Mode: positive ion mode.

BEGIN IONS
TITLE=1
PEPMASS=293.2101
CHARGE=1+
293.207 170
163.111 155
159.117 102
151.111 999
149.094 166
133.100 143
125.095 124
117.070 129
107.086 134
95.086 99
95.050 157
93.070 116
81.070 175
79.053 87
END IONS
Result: Composition C18H29O3+; not identified further. Elutes at 6.5 min.
Assigned peaks: 79.053 C6H7+; 81.070 C6H9+; 93.070 C7H9+; 107.086 C8H11+; 117.070 C9H9+; 125.095 C8H13O+; 133.100 C10H13+; 151.111 C10H15O+; 159.117 C12H15+; 163.111 C11H15O+; 293.207 precursor

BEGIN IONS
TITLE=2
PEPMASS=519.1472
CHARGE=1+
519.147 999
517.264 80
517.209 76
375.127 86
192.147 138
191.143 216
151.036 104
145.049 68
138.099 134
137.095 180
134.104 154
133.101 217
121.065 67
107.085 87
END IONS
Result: Ion C19H20FN10O7+; neutral C19H19FN10O7, RDBE 15; structure open. Elutes at 4.4 min.
Assigned peaks: 107.085 C8H11+; 137.095 C9H13O+; 145.049 C6H9O4+; 519.147 precursor

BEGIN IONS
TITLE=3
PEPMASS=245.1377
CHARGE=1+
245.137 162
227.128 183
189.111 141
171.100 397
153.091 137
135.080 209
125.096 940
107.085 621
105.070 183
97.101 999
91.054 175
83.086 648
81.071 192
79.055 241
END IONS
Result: Composition C12H21O5+; not identified further. Elutes at 4.0 min.
Assigned peaks: 91.054 C7H7+; 97.101 C7H13+; 105.070 C8H9+; 107.085 C8H11+; 125.096 C8H13O+; 135.080 C9H11O+; 153.091 C9H13O2+; 171.100 C9H15O3+; 189.111 C9H17O4+; 245.137 precursor

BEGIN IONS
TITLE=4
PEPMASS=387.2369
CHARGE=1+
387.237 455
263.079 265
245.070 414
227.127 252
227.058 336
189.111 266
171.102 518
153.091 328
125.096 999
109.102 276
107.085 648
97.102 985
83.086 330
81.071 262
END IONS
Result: Composition C20H35O7+; not identified further. Elutes at 5.3 min.
Assigned peaks: 97.102 C7H13+; 107.085 C8H11+; 109.102 C8H13+; 125.096 C8H13O+; 153.091 C9H13O2+; 189.111 C9H17O4+; 227.127 C12H19O4+; 387.237 precursor

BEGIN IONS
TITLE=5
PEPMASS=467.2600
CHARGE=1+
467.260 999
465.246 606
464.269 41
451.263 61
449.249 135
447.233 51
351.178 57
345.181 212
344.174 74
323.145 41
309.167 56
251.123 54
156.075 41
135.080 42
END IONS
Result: Ion C21H35N6O6+; neutral C21H34N6O6, RDBE 8; structure open. Elutes at 4.5 min.
Assigned peaks: 135.080 C9H11O+; 323.145 C13H19N6O4+; 345.181 C19H25N2O4+; 449.249 C21H33N6O5+; 467.260 precursor

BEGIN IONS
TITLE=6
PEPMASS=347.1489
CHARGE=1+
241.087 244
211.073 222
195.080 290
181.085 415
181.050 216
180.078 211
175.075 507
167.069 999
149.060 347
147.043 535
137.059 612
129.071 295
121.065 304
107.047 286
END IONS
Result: Ion C19H23O6+, likely [M+H]+ of C19H22O6; structure open. Elutes at 3.5 min.
Assigned peaks: 121.065 C8H9O+; 137.059 C8H9O2+; 147.043 C9H7O2+; 149.060 C9H9O2+; 167.069 C9H11O3+; 175.075 C11H11O2+; 180.078 C10H12O3+•; 181.050 C9H9O4+; 181.085 C10H13O3+; 195.080 C14H11O+

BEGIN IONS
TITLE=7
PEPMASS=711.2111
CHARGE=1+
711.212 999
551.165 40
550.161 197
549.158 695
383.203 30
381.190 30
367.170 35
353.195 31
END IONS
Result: Ion C30H40NaO18+, likely [M+Na]+ of C30H40O18; structure open. Elutes at 3.8 min.
Assigned peaks: 353.195 C19H29O6+; 367.170 C17H28NaO7+; 381.190 C20H29O7+; 383.203 C18H32NaO7+; 711.212 precursor
Chance of each structure for C30H40O18 [M+Na]+: COc1cc(OC2OC(COC(=O)c3cc(OC)c(OC4OC(CO)C(O)C(O)C4O)c(OC)c3)C(O)C(O)C2O)cc(OC)c1OC (in silico) (13%); COc1cc(C(=O)OCC2OC(Oc3c(OC)cc(CO)cc3OC)C(O)C(O)C2O)cc(OC)c1OC1OC(CO)C(O)C(O)C1O (in silico) (10%); something else (77%)

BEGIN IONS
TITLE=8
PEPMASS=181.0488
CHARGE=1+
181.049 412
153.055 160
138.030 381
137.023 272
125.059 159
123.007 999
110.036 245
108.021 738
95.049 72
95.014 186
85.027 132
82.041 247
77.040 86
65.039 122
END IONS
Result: Composition C9H9O4+; not identified further. Class: Benzene and substituted derivatives. Elutes at 3.9 min.
Assigned peaks: 65.039 C5H5+; 85.027 C4H5O2+; 95.049 C6H7O+; 108.021 C6H4O2+•; 110.036 C6H6O2+•; 125.059 C7H9O2+; 137.023 C7H5O3+; 138.030 C7H6O3+•; 153.055 C8H9O3+; 181.049 precursor

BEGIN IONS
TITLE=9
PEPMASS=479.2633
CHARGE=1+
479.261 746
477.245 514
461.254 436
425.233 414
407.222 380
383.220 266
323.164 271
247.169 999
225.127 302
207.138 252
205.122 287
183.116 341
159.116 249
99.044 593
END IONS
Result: Ion C26H39O8+, likely [M+H]+ of C26H38O8; structure open. Elutes at 4.8 min.
Assigned peaks: 99.044 C5H7O2+; 159.116 C12H15+; 183.116 C14H15+; 205.122 C13H17O2+; 207.138 C13H19O2+; 225.127 C16H17O+; 247.169 C16H23O2+; 383.220 C24H31O4+; 407.222 C26H31O4+; 425.233 C26H33O5+; 461.254 C26H37O7+; 479.261 precursor

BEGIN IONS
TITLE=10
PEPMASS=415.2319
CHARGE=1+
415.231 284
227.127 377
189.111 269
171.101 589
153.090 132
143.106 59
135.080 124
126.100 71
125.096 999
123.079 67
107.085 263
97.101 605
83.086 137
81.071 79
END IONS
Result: Composition C21H35O8+; not identified further. Elutes at 5.4 min.
Assigned peaks: 83.086 C6H11+; 97.101 C7H13+; 107.085 C8H11+; 123.079 C8H11O+; 125.096 C8H13O+; 135.080 C9H11O+; 143.106 C8H15O2+; 153.090 C9H13O2+; 171.101 C9H15O3+; 189.111 C9H17O4+; 227.127 C12H19O4+; 415.231 precursor

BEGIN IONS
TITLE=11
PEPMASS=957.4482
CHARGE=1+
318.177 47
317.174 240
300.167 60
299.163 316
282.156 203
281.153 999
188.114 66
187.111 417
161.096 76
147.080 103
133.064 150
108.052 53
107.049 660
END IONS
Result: Composition C50H69O18+; not identified further. Elutes at 4.2 min.
Assigned peaks: 107.049 C7H7O+; 133.064 C9H9O+; 147.080 C10H11O+; 161.096 C11H13O+; 187.111 C13H15O+; 281.153 C19H21O2+; 299.163 C19H23O3+; 317.174 C19H25O4+
Chance of each structure for C25H34O9 [2M+H]+: OCC1OC(OC(CCc2ccc(O)cc2)CC(O)CCc2ccc(O)cc2)C(O)C(O)C1O (30%); something else (70%)

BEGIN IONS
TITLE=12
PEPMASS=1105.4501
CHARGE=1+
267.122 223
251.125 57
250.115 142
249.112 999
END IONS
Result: Composition C54H73O24+; not identified further. Class: Lignan glycosides. Elutes at 3.9 min.
Assigned peaks: 249.112 C14H17O4+; 267.122 C14H19O5+
Chance of each structure for C27H36O12 [2M+H]+: Lyoniside, COc1cc(C2c3c(cc(OC)c(O)c3OC)CC(CO)C2COC2OCC(O)C(O)C2O)cc(OC)c1O (30%); COc1cc(C2c3c(cc(OC)c(OC4OCC(O)C(O)C4O)c3OC)CC(CO)C2CO)cc(OC)c1O (12%); COc1cc(C2c3c(cc(OC)c(O)c3OC)CC(COC3C(O)OCC(O)C3O)C2CO)cc(OC)c1O (4%); something else (54%)

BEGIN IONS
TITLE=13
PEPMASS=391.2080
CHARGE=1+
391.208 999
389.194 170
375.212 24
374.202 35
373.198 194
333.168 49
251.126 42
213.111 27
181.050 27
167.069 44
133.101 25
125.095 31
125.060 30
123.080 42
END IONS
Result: Ion C20H32NaO6+, likely [M+Na]+ of C20H32O6; structure open. Elutes at 4.7 min.
Assigned peaks: 123.080 C8H11O+; 125.060 C7H9O2+; 125.095 C8H13O+; 133.101 C10H13+; 167.069 C9H11O3+; 213.111 C11H17O4+; 251.126 C14H19O4+; 373.198 C20H30NaO5+; 391.208 precursor

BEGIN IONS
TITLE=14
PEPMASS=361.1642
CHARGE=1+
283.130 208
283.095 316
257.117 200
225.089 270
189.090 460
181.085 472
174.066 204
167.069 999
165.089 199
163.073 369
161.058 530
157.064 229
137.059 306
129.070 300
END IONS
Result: Composition C20H25O6+; not identified further. Elutes at 3.9 min.
Assigned peaks: 129.070 C10H9+; 137.059 C8H9O2+; 157.064 C11H9O+; 161.058 C10H9O2+; 167.069 C9H11O3+; 181.085 C10H13O3+; 189.090 C12H13O2+; 257.117 C16H17O3+; 283.095 C17H15O4+

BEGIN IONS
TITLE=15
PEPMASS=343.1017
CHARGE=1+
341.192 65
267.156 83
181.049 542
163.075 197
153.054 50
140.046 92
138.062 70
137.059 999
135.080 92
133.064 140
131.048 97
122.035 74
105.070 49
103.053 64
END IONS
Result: Composition C15H19O9+; not identified further. Elutes at 4.0 min.
Assigned peaks: 103.053 C8H7+; 105.070 C8H9+; 131.048 C9H7O+; 133.064 C9H9O+; 135.080 C9H11O+; 137.059 C8H9O2+; 153.054 C8H9O3+; 163.075 C10H11O2+; 181.049 C9H9O4+
Chance of each structure for C15H20O10 [M+H-H2O]+: COc1cc(C(=O)OCC2OC(O)C(O)C(O)C2O)cc(OC)c1O (30%); Benzoic acid + 1O, 2MeO, O-Hex, COc1cc(C(=O)OC2OC(CO)C(O)C(O)C2O)cc(OC)c1O (6%); something else (64%)

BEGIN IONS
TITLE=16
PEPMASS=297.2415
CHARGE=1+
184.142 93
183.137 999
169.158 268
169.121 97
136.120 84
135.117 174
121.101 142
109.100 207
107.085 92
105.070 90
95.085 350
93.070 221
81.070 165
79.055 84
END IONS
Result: Composition C18H33O3+; not identified further. Elutes at 7.6 min.
Assigned peaks: 79.055 C6H7+; 81.070 C6H9+; 93.070 C7H9+; 95.085 C7H11+; 105.070 C8H9+; 107.085 C8H11+; 121.101 C9H13+; 135.117 C10H15+; 169.121 C10H17O2+; 169.158 C11H21O+; 183.137 C11H19O2+

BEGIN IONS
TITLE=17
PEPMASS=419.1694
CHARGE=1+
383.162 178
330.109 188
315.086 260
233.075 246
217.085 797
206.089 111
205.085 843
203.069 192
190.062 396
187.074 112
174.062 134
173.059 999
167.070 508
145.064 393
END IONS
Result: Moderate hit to syringaresinol, c1(O)c(OC)cc(C2OCC3C(c4cc(OC)c(O)c(OC)c4)OCC23)cc1OC; C22H26O8 as [M+H]+. The formula is firmer than the structure. Elutes at 4.1 min.
Assigned peaks: 145.064 C10H9O+; 167.070 C9H11O3+; 173.059 C11H9O2+; 187.074 C12H11O2+; 190.062 C11H10O3+•; 203.069 C12H11O3+; 205.085 C12H13O3+; 217.085 C13H13O3+; 315.086 C17H15O6+; 330.109 C18H18O6+•

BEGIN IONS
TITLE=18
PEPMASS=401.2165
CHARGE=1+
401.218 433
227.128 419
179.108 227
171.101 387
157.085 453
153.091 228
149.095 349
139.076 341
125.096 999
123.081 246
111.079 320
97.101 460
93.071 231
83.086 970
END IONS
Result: Composition C20H33O8+; not identified further. Elutes at 5.2 min.
Assigned peaks: 83.086 C6H11+; 97.101 C7H13+; 125.096 C8H13O+; 139.076 C8H11O2+; 149.095 C10H13O+; 153.091 C9H13O2+; 157.085 C8H13O3+; 171.101 C9H15O3+; 227.128 C12H19O4+; 401.218 precursor

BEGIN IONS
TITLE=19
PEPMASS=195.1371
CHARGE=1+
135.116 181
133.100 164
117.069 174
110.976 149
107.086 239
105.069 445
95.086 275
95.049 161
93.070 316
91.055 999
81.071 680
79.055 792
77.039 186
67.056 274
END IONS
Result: Composition C12H19O2+; not identified further. Elutes at 5.3 min.
Assigned peaks: 77.039 C6H5+; 79.055 C6H7+; 91.055 C7H7+; 93.070 C7H9+; 95.049 C6H7O+; 105.069 C8H9+; 107.086 C8H11+; 117.069 C9H9+; 133.100 C10H13+; 135.116 C10H15+

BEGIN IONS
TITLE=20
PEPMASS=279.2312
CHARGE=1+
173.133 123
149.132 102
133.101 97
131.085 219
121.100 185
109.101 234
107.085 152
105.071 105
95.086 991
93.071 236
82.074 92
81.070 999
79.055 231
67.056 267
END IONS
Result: Composition C18H31O2+; not identified further. Elutes at 7.1 min.
Assigned peaks: 79.055 C6H7+; 81.070 C6H9+; 95.086 C7H11+; 107.085 C8H11+; 109.101 C8H13+; 121.100 C9H13+; 131.085 C10H11+; 133.101 C10H13+; 149.132 C11H17+

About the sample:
Organism: Homo sapiens
Instrument: maXis
Preparation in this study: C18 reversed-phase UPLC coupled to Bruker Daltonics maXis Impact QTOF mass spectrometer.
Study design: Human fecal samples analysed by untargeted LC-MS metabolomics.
Sample: material: feces; method: C18 reversed-phase UPLC, Bruker maXis Impact QTOF
Data set: ONR - Human- QTOF
Keywords: human, fecal
